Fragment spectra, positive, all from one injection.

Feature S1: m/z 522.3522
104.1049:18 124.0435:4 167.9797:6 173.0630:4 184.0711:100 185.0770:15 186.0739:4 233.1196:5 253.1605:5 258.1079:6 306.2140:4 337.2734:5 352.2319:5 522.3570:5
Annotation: [M+H]+ of LPC 18:1, C26H52NO7P (rule-based lipid annotation). RT 411 s.
Peak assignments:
104.1049: C5H14NO+
184.0711: C5H15NO4P+
306.2140: C15H33NO3P+

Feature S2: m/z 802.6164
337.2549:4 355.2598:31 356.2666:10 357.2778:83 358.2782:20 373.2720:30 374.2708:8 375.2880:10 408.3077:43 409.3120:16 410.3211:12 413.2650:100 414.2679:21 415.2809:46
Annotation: Composition C48H84NO8+; not identified further. Another ion of the same compound would help confirm this. Estimated probability 0.96. RT 379 s.
Peak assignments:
337.2549: C17H37O6+
355.2598: C24H35O2+
357.2778: C24H37O2+
373.2720: C24H37O3+
375.2880: C24H39O3+
408.3077: C24H42NO4+
410.3211: C24H44NO4+
413.2650: C26H37O4+
415.2809: C26H39O4+

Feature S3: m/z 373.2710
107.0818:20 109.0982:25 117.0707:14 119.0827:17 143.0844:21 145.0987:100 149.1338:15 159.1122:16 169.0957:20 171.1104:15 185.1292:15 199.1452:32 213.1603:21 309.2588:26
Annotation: Composition C24H37O3+; not identified further. Estimated probability 0.99. RT 356 s.
Peak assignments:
143.0844: C11H11+
145.0987: C11H13+
185.1292: C14H17+
199.1452: C15H19+
213.1603: C16H21+
Possible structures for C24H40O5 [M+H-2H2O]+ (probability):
cholic acid, CC(CCC(=O)O)C1CCC2C3C(O)CC4CC(O)CCC4(C)C3CC(O)C12C (11%)
something else (89%)

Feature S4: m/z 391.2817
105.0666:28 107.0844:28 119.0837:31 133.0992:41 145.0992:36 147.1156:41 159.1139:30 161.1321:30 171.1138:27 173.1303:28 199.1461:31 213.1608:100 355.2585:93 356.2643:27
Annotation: Composition C24H39O4+; not identified further. Class: Steroids and steroid derivatives. Estimated probability 1.00. RT 325 s.
Peak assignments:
107.0844: C8H11+
119.0837: C9H11+
133.0992: C10H13+
145.0992: C11H13+
147.1156: C11H15+
159.1139: C12H15+
161.1321: C12H17+
171.1138: C13H15+
173.1303: C13H17+
199.1461: C15H19+
213.1608: C16H21+
355.2585: C24H35O2+ loss of 2 H2O

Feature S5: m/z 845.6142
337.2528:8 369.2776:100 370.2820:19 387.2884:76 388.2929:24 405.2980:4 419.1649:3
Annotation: Composition C50H85O10+; not identified further. Class: Steroids and steroid derivatives. Estimated probability 0.99. RT 371 s.
Peak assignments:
369.2776: C25H37O2+
387.2884: C25H39O3+
Possible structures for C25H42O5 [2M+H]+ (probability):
Cholic Acid, Methyl Ester, COC(=O)CCC(C)C1CCC2C3C(O)CC4CC(O)CCC4(C)C3CC(O)C12C (30%)
COC(=O)CCC(C)C1CC(O)C2C3C(O)CC4CC(O)CCC4(C)C3CCC12C (4%)
COC(=O)CCC(C)C1CCC2C3CCC4(O)CC(O)CCC4(C)C3CC(O)C12C (3%)
something else (63%)

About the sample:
Sample origin: Mus musculus
Mass spectrometer: maXis
Study design: Fecal cultures were incubated with microbially conjugated bile acids (amino acid conjugates of Gly, Ile, Leu, Phe, Tyr) at three concentrations. Blanks, extraction blanks, no-sample wells and unexposed fecal samples serve as controls.
Preparation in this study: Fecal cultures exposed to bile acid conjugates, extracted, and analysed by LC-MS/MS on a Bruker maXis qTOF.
Material: fecal culture
Dose: 25 uM
Treatment: Tyr-conjugated bile acid
Method: LC-MS maXis
Data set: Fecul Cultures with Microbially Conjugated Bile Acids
Tags: Bile acid
